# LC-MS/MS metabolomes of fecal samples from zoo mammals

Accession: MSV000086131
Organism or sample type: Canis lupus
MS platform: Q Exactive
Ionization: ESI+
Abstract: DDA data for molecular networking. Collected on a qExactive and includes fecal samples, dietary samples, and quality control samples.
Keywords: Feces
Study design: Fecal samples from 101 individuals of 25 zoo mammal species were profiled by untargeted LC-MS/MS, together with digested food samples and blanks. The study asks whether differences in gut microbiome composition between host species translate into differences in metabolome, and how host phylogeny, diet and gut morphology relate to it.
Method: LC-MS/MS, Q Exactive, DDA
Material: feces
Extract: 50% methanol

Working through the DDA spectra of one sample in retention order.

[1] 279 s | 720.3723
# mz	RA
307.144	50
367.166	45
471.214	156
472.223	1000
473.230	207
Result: Not annotated.

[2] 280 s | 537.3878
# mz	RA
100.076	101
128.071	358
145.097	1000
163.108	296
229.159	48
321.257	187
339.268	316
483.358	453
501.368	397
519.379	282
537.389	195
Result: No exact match. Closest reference: Ornithine-UDCA, CC(CCC(=O)NC(CCCN)C(=O)O)C1CCC2C3C(O)CC4CC(O)CCC4(C)C3CCC12C ([M+H]+ 507.3792), shifted by +30.0106 (+CH2O). Likely C30H52N2O6, observed as [M+H]+. Treat the relationship as a lead only.
Assigned peaks: 145.097 = C6H13N2O2+; 163.108 = C6H15N2O3+; 229.159 = C16H21O+; 483.358 = C30H47N2O3+; 501.368 = C30H49N2O4+; 519.379 = C30H51N2O5+; 537.389 = C30H53N2O6+ (precursor)

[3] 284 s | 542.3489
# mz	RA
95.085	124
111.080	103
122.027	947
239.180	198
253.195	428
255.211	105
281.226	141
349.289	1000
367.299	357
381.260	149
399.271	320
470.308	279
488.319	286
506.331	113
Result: Likely formula C29H51NO6S ([M+H]+, ion C29H52NO6S+). Likely class: Steroids and steroid derivatives.
Assigned peaks: 95.085 = C7H11+; 111.080 = C7H11O+; 122.027 = C3H8NO2S+; 239.180 = C18H23+; 253.195 = C19H25+; 255.211 = C19H27+; 281.226 = C21H29+; 349.289 = C26H37+; 367.299 = C26H39O+; 381.260 = C26H37S+; 399.271 = C26H39OS+; 470.308 = C29H44NO2S+; 488.319 = C29H46NO3S+; 506.331 = C29H48NO4S+
